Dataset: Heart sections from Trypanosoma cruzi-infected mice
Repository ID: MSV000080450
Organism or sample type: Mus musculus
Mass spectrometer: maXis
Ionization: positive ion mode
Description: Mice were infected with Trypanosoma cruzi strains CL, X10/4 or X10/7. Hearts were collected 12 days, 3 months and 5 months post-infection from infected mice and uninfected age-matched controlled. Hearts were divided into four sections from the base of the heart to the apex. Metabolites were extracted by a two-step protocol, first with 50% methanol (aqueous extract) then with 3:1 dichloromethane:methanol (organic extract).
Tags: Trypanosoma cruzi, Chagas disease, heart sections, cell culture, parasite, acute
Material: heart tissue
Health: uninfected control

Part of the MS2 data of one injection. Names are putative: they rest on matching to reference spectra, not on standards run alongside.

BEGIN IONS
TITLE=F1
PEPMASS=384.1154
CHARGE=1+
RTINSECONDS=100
380.8949 14
338.8447 15
253.0766 27
252.0736 77
228.9794 12
192.0531 24
188.0588 40
178.0563 11
162.0786 100
148.0635 17
146.0450 10
136.0655 59
135.0654 11
133.0520 10
126.0267 14
125.0029 13
122.0605 11 C7H8NO+
113.9655 11
107.0890 12
95.0615 11 C5H7N2+
83.0472 14
79.0566 11 C6H7+
END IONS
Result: [M+H]+ of C14H17N5O8: S-N6-succinyladenosine, O=C(O)CC(Nc1ncnc2c1ncn2C1OC(CO)C(O)C1O)C(=O)O. (p = 0.98).
Chance of each structure for C14H17N5O8 [M+H]+: S-N6-succinyladenosine, O=C(O)CC(Nc1ncnc2c1ncn2C1OC(CO)C(O)C1O)C(=O)O: 98%; none of these: 2%

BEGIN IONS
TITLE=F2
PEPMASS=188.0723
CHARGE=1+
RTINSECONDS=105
188.0701 40
170.0637 10 C11H8NO+ (loss of H2O)
147.0675 15
146.0614 29 C9H8NO+ (loss of C2H2O)
145.0862 9
144.0815 56 C10H10N+ (loss of CO2)
143.0733 100
119.9751 10
118.9687 21
118.9400 20
118.0666 77 C8H8N+ (loss of C3H2O2)
117.0616 16
116.0655 16
115.0550 12 C9H7+ (loss of C2H3NO2)
114.0959 16
111.0442 13 C6H7O2+ (loss of C5H3N)
107.9177 14
93.0687 13
91.0559 12 C7H7+ (loss of C4H3NO2)
90.9492 44
88.9562 12
84.9600 14
END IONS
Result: Ion formula C11H10NO2+; adduct and structure open. (p = 0.96)

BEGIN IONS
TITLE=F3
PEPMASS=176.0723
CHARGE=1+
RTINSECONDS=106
176.0723 37 C10H10NO2+ (precursor)
165.0079 10
158.0609 18 C10H8NO+ (loss of H2O)
153.0285 14
137.0309 15
135.0055 10
130.0664 100 C9H8N+ (loss of CH2O2)
130.0091 9
124.1124 11
122.0200 7
120.0843 7
119.9559 15
119.0483 7
119.0006 12
105.0454 14
104.0510 9 C7H6N+ (loss of C3H4O2)
101.0581 7
100.0312 21
96.0807 11
88.9543 9
86.0027 16
84.9637 9
END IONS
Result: C10H10NO2+; most likely C10H9NO2 as [M+H]+. No structure assigned. (p = 0.90).
Chance of each structure for C10H9NO2 [M+H]+: Indole-3-acetic acid, O=C(O)Cc1c[nH]c2ccccc12: 23%; none of these: 77%

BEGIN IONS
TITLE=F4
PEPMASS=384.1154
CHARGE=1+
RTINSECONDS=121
384.1198 8 C14H18N5O8+ (precursor)
252.0736 45
234.0609 4 C8H12NO7+ (loss of C6H6N4O)
208.0884 3
206.0690 18
193.0618 4
192.0539 37
188.0581 46
184.0862 6
165.0450 3
163.0855 9
162.0794 100
162.0476 5
160.0612 3
148.0623 42
140.0471 4
136.0629 57
135.0670 11
121.0533 7
119.0367 11
86.0969 6
85.0305 4 C4H5O2+
END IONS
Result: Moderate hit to S-N6-succinyladenosine, O=C(O)CC(Nc1ncnc2c1ncn2C1OC(CO)C(O)C1O)C(=O)O; C14H17N5O8 as [M+H]+. The formula is firmer than the structure.

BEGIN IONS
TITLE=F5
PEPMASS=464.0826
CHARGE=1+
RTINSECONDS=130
253.0767 13
252.0739 83
234.0632 12
206.0691 13
192.0530 46
189.0600 7
188.0565 44
184.0757 9
163.0819 10
162.0783 100
160.0648 9
148.0621 17
137.0653 6
136.0637 58
129.1040 10 C6H13N2O+
121.0545 7
110.0731 7
97.0670 11 C6H9O+
97.0305 12 C5H5O2+
84.0826 22 C5H10N+
84.0468 17 C4H6NO+
83.0642 6
END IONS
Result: Level 2: 2-[[9-[(2S,3S,4R,5R)-3,4-dihydroxy-5-(phosphonooxymethyl)oxolan-2-yl]purin-6-yl]amino]butanedioic acid | C14H18N5O11P | [M+H]+ | O=C(O)CC(Nc1ncnc2c1ncn2C1OC(COP(=O)(O)O)C(O)C1O)C(=O)O

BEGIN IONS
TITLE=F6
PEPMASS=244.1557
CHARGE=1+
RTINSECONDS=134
201.0526 3
169.0911 4
154.0687 3
151.0360 4
147.0816 4
144.1045 6 C7H14NO2+ (loss of C5H8O2)
137.0210 3
129.0744 7
128.1458 4
120.0913 4
116.0126 4
114.9730 4
109.0285 4
99.0476 4
95.0518 7 C6H7O+ (loss of C6H15NO3)
94.0756 4
91.0513 4
86.0285 3
85.0308 100 C4H5O2+ (loss of C8H17NO2)
84.0838 9
83.0481 10 C5H7O+ (loss of C7H15NO3)
81.0351 11 C5H5O+ (loss of C7H17NO3)
END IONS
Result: Ion formula C12H22NO4+; adduct and structure open. (p = 0.95)

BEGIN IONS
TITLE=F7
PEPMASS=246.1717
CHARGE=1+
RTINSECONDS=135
246.1733 9 C12H24NO4+ (precursor)
187.0995 7 C9H15O4+ (loss of C3H9N)
175.0807 8
163.1134 5 C11H15O+ (loss of CH9NO3)
156.0983 4
145.0798 5
142.0323 5
126.1321 6
125.0180 4
111.0962 5
110.0730 9
108.0692 12
105.0735 9
97.0117 4
95.0505 4
94.0553 4
86.0317 5
85.0306 100 C4H5O2+ (loss of C8H19NO2)
84.0821 12 C5H10N+ (loss of C7H14O4)
81.0473 4
81.0308 4
79.0558 9 C6H7+ (loss of C6H17NO4)
END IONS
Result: Ion formula C12H24NO4+; adduct and structure open. (p = 0.94)

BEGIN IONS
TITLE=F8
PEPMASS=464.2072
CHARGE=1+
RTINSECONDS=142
308.0930 28 C10H18N3O6S+ (loss of C9H16O2)
252.0745 31 C8H14NO8+
231.0435 13
184.0744 15 C7H10N3O3+
179.0511 29
177.0342 29
162.0785 28 C6H12NO4+
162.0236 18 C5H8NO3S+
142.0339 16 C6H8NOS+
139.1131 45 C9H15O+
131.0461 14 C4H7N2O3+
130.0518 37 C5H8NO3+
116.0183 35 C4H6NOS+
104.1081 19 C5H14NO+
93.0711 18 C7H9+
86.9925 17 C3H3OS+
86.0985 18 C5H12N+
85.0411 35 C3H5N2O+
84.0463 100 C4H6NO+
83.0510 43 C5H7O+
79.0554 34 C6H7+
76.0234 78 C2H6NS+
END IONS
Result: C19H34N3O8S+; most likely C19H33N3O8S as [M+H]+. No structure assigned. Likely class: Carboxylic acids and derivatives. (p = 0.96).
Chance of each structure for C19H33N3O8S [M+H]+: GSHNA, CCCCCC1OC(O)CC1SCC(NC(=O)CCC(N)C(=O)O)C(=O)NCC(=O)O: 30%; 4-hydroxynonenal glutathione, CCCCCC(O)C(CC=O)SCC(NC(=O)CCC(N)C(=O)O)C(=O)NCC(=O)O: 21%; none of these: 49%

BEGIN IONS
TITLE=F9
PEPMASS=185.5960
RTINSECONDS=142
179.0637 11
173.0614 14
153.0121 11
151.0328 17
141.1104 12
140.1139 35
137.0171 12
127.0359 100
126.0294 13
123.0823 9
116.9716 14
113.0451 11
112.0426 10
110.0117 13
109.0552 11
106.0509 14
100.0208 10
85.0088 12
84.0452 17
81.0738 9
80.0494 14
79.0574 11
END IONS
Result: Not annotated.

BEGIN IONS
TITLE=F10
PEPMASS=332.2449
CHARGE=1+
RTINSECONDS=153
332.2455 27 C17H34NO5+ (precursor)
193.1089 7 C8H17O5+ (loss of C9H17N)
171.1409 5 C10H19O2+ (loss of C7H15NO3)
165.0505 4
155.0836 4
146.0583 5
145.0516 3
144.1051 11 C7H14NO2+ (loss of C10H20O3)
111.1164 4 C8H15+
109.0605 4
97.8724 5
96.0580 4
93.0715 4 C7H9+
86.0376 3
85.0302 100 C4H5O2+
84.0839 7
79.0541 7 C6H7+
END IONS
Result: Level 3: CAR 10:0;O | C17H33NO5 | [M+H]+. The places of the oxygens and of any double bond are not determined.

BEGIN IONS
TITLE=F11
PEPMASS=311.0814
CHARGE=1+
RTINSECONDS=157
311.0807 26 C12H15N4O4S+ (precursor)
245.1038 10 C12H13N4O2+ (loss of H2O2S)
230.0783 6
218.0248 5 C6H8N3O4S+ from *S(=O)(=O)Nc1cc(OC)nc(OC)n1
173.0596 20
157.0815 5
156.0781 100 C6H10N3O2+ from *Nc1cc(OC)nc(OC)n1
156.0134 27 C6H6NO2S+ from *S(=O)(=O)c1ccc(N)cc1
155.0683 4
154.0624 20 C6H8N3O2+ from *Nc1cc(OC)nc(OC)n1
141.0536 16
127.0514 7 C5H7N2O2+ (loss of C7H8N2O2S)
125.0605 9 C7H9O2+ (loss of C5H6N4O2S)
124.0513 7 C5H6N3O+ (loss of C7H9NO3S)
120.0573 5
110.0616 17
110.0369 7
109.0455 4
108.0456 94 C6H6NO+
93.0573 6 C3H9O3+
92.0509 96 C6H6N+ from *c1ccc(N)cc1
80.0503 10 C5H6N+
END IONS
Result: [M+H]+ of Sulfadimethoxine (C12H14N4O4S); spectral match. c1(S(=O)(=O)Nc2cc(OC)nc(OC)n2)ccc(N)cc1

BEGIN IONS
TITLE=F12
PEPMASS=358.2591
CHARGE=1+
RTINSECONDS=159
358.2603 44 C19H36NO5+ (precursor)
356.3661 3
249.9731 4
209.0924 3
197.0691 3
161.1353 3
145.0521 3
144.1007 10
143.0005 2
133.0978 3
131.0732 3
119.0457 3
115.0526 3
113.0600 3
111.0700 3
95.0865 18 C7H11+
91.0559 2
87.0342 3
85.0304 100 C4H5O2+
81.0724 11 C6H9+
79.0572 15
76.0221 2
END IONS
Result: Ion formula C19H36NO5+; adduct and structure open. (p = 0.99)

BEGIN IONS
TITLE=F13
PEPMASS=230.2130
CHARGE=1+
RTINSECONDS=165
230.2137 98 C13H28NO2+ (precursor)
213.1887 15 C13H25O2+ (loss of NH3)
212.2029 68 C13H26NO+ (loss of H2O)
195.1785 27 C13H23O+ (loss of H2O + NH3)
177.1653 100 C13H21+ (loss of 2 H2O + NH3)
170.1932 17 C11H24N+ (loss of C2H4O2)
135.1182 24 C10H15+ (loss of C3H13NO2)
121.1017 54 C9H13+ (loss of C4H15NO2)
116.0615 16
107.0854 41 C8H11+ (loss of C5H17NO2)
105.0711 19 C8H9+ (loss of C5H19NO2)
101.1170 14
97.1035 31 C7H13+ (loss of C6H15NO2)
97.0667 28 C6H9O+ (loss of C7H19NO)
95.0853 42 C7H11+ (loss of C6H17NO2)
95.0495 28 C6H7O+ (loss of C7H21NO)
91.0534 14 C7H7+ (loss of C6H21NO2)
86.0622 36 C4H8NO+ (loss of C9H20O)
85.1042 13
83.0866 39 C6H11+ (loss of C7H17NO2)
81.0696 49 C6H9+ (loss of C7H19NO2)
79.0550 23 C6H7+ (loss of C7H21NO2)
END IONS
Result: C13H28NO2+; most likely C13H27NO2 as [M+H]+. No structure assigned. (p = 0.82).
Chance of each structure for C13H27NO2 [M+H]+: CCCCCCCCCCC(O)CC(N)=O (in silico): 11%; NC(=O)CCCCCCCCCCCCO (in silico): 7%; none of these: 82%

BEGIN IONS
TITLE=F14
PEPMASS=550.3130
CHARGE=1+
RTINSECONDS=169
550.3098 18
532.2939 2
293.2142 2
185.0787 4
184.0749 100 C5H15NO4P+
143.0101 3
125.0014 45 C2H6O4P+
104.1081 23 C5H14NO+
98.9849 4 H4O4P+
87.1014 4
86.0980 43 C5H12N+
79.0566 2
END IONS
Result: Ion formula C26H49NO9P+; adduct and structure open. (p = 0.93)

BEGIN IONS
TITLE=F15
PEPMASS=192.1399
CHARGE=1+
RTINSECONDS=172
192.1375 50
176.1498 4
175.1483 6
154.0779 3
131.0498 3
120.0568 3
119.0520 100 C8H7O+ (loss of C4H11N)
118.0676 5 C8H8N+ (loss of C4H10O)
109.0644 21 C7H9O+ (loss of C5H9N)
106.0443 5
105.0727 4 C8H9+ (loss of C4H9NO)
103.0607 5
100.0755 5 C5H10NO+ (loss of C7H8)
95.0876 6 C7H11+ (loss of C5H7NO)
95.0508 5 C6H7O+ (loss of C6H11N)
93.0688 5
91.0556 42 C7H7+ (loss of C5H11NO)
77.0423 7
END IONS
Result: Ion formula C12H18NO+; adduct and structure open. Likely class: Benzene and substituted derivatives. (p = 0.95)

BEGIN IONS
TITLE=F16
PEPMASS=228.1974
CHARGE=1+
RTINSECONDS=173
228.1947 36
213.0110 13
211.1704 26 C13H23O2+ (loss of NH3)
193.1644 26
183.1784 10 C12H23O+ (loss of CH3NO)
176.1543 8
175.1478 58 C13H19+ (loss of 2 H2O + NH3)
166.1663 8
165.1290 7 C11H17O+ (loss of C2H9NO)
149.1365 30
126.0180 10
121.0993 7
109.1020 19 C8H13+ (loss of C5H13NO2)
95.0862 100 C7H11+ (loss of C6H15NO2)
93.0709 27 C7H9+ (loss of C6H17NO2)
91.0564 17 C7H7+ (loss of C6H19NO2)
85.0660 9 C5H9O+ (loss of C8H17NO)
83.0892 9
81.0707 44 C6H9+ (loss of C7H17NO2)
80.0511 7 C5H6N+ (loss of C8H20O2)
79.0543 27 C6H7+ (loss of C7H19NO2)
76.9287 14
END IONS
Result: Ion formula C13H26NO2+; adduct and structure open. (p = 0.99)

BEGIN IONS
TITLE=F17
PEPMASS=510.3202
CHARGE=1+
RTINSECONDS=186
510.3185 29 C24H49NO8P+ (precursor)
362.2218 4
311.2703 4
257.2236 5
245.0713 5
225.2176 5
221.0847 4 C12H13O4+
185.0816 4 C9H13O4+
184.0749 100 C5H15NO4P+
172.0935 4
171.9984 5
155.1186 4
155.0101 7 C3H8O5P+
143.0104 6 C2H8O5P+
132.0820 5 C9H10N+
129.0561 4 C6H9O3+
125.0022 52 C2H6O4P+
110.9562 5
104.1080 35 C5H14NO+
98.9845 7 H4O4P+
86.0989 71 C5H12N+
83.0502 5 C5H7O+
END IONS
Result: C24H49NO8P+; most likely C24H48NO8P as [M+H]+. No structure assigned. (p = 0.82)

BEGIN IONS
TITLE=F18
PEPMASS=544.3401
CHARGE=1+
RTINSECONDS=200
544.3415 9 C28H51NO7P+ (precursor)
483.2527 6
185.0781 5
184.0748 100 C5H15NO4P+
143.0104 4
125.0014 57 C2H6O4P+
104.1089 26 C5H14NO+
98.9853 9 H4O4P+
87.1016 4
86.0984 58 C5H12N+
79.0557 2
END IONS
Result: Lipid: LPC 20:4 (C28H50NO7P, [M+H]+).

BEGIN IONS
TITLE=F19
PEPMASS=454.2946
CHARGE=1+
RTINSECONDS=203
454.2946 23 C21H45NO7P+ (precursor)
436.2819 7 C21H43NO6P+ (loss of H2O)
314.2766 18
313.2760 100 C19H37O3+ (loss of C2H8NO4P)
283.2814 3
282.2815 15 C18H36NO+ (loss of C3H9O6P)
239.2419 2
184.0771 3
155.0092 2
142.0285 2
125.0021 3
124.0198 2
98.9856 13 H4O4P+
95.0880 6 C7H11+
85.1032 4
83.0864 3
81.0720 3
END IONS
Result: [M+H]+ of LPE 16:0, C21H44NO7P (rule-based lipid annotation).

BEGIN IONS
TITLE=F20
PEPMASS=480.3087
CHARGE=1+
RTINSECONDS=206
340.2942 37
339.2903 100 C21H39O3+ (loss of C2H8NO4P)
337.2773 18 C21H37O3+ (loss of C2H10NO4P)
308.2954 14 C20H38NO+ (loss of C3H9O6P)
184.0762 12
149.1389 7
135.1181 22 C10H15+
125.0017 22 C2H6O4P+
123.1204 8
121.1016 8 C9H13+
109.1029 16 C8H13+
104.1083 25 C5H14NO+
98.9842 11 H4O4P+
97.1038 18 C7H13+
95.0870 8 C7H11+
94.0760 8
91.0534 9 C7H7+
86.0985 33 C5H12N+
84.0896 14
83.0872 55 C6H11+
81.0718 26 C6H9+
80.0597 8
END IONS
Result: Ion formula C23H47NO7P+; adduct and structure open. (p = 0.99)

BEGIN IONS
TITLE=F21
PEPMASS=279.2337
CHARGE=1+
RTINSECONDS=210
279.2341 9 C18H31O2+ (precursor)
201.0362 5
198.9674 6
173.1354 7
173.0520 5
172.9584 8
166.9949 5
154.9394 4
147.0470 4
145.1012 6 C11H13+ (loss of C7H18O2)
109.1010 10 C8H13+ (loss of C10H18O2)
107.0874 6 C8H11+ (loss of C10H20O2)
105.0660 4
104.1058 5
96.0933 5
95.0877 62 C7H11+ (loss of C11H20O2)
91.0553 8 C7H7+ (loss of C11H24O2)
83.0488 6 C5H7O+ (loss of C13H24O)
81.0721 100 C6H9+ (loss of C12H22O2)
81.0317 5
79.0569 10 C6H7+
77.0392 4 C6H5+
END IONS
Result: Ion formula C18H31O2+; adduct and structure open. (p = 0.98)

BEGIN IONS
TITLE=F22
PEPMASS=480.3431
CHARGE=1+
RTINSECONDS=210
480.3469 21 C24H51NO6P+ (precursor)
340.2956 4
339.2925 17 C21H39O3+ (loss of C3H12NO3P)
308.2959 4 C20H38NO+ (loss of C4H13O5P)
240.1015 9
185.0790 3
184.0749 73 C5H15NO4P+
181.0272 9 C5H10O5P+
166.0630 4
143.0117 5 C2H8O5P+
125.0013 93 C2H6O4P+
116.9960 4
107.0867 2
105.1128 3
104.1089 55 C5H14NO+
98.9861 31 H4O4P+
95.0878 2
87.1021 4
86.0980 100 C5H12N+
83.0870 5 C6H11+
81.0711 2
END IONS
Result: C24H51NO6P+; most likely C24H50NO6P as [M+H]+. No structure assigned. (p = 0.95)

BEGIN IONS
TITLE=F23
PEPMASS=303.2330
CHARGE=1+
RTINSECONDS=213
283.0648 11
271.9903 14
214.9551 11
203.1448 11 C14H19O+ (loss of C6H12O)
185.0842 15
176.1620 12
169.1011 11
157.1001 11
149.1385 18
145.1044 32 C11H13+ (loss of C9H18O2)
143.0852 26 C11H11+ (loss of C9H20O2)
141.0702 14 C11H9+ (loss of C9H22O2)
131.0864 21 C10H11+ (loss of C10H20O2)
119.0916 20
117.0722 60 C9H9+ (loss of C11H22O2)
105.0712 41 C8H9+ (loss of C12H22O2)
95.0508 18 C6H7O+
93.0704 38 C7H9+
91.0561 100 C7H7+
85.0626 11
81.0719 31 C6H9+
79.0572 26
END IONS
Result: Ion formula C20H31O2+; adduct and structure open. (p = 0.99)

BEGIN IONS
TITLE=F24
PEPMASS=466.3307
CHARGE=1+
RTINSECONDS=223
466.3322 26 C23H49NO6P+ (precursor)
463.3020 3
448.3247 4 C23H47NO5P+ (loss of H2O)
393.2971 3
392.2943 4 C20H43NO4P+ (loss of C3H6O2)
391.2224 3
313.3318 4
312.3287 19 C20H42NO+ (loss of C3H7O5P)
295.3223 29
294.3181 100 C20H40N+ (loss of C3H9O6P)
252.0719 3
184.0762 8
155.0098 4
132.0768 3
122.9879 3
116.9981 3
104.1080 3
98.9848 16 H4O4P+
95.0855 4
86.0984 5 C5H12N+
84.0839 16
83.0877 5 C6H11+
END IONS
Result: C23H49NO6P+; most likely C23H48NO6P as [M+H]+. No structure assigned. (p = 0.93).
Chance of each structure for C23H48NO6P [M+H]+: CCCCCCCCC=CCCCCCCCCNCCOP(=O)(O)OCC(O)CO (in silico): 9%; none of these: 91%

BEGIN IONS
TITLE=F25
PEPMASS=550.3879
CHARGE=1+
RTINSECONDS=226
550.3896 8 C28H57NO7P+ (precursor)
291.1075 2
258.1122 2
204.0742 2
185.0793 6
184.0753 100 C5H15NO4P+
166.0636 3
143.0151 4
125.0016 53 C2H6O4P+
105.1134 6
104.1090 39 C5H14NO+
98.9871 7
95.0861 3
87.1027 6
86.0974 72 C5H12N+
83.0849 2
END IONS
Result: LPC 20:1, C28H56NO7P, [M+H]+; lysophosphatidylcholine by its class-specific fragments. The chain is known only by its carbons and double bonds.
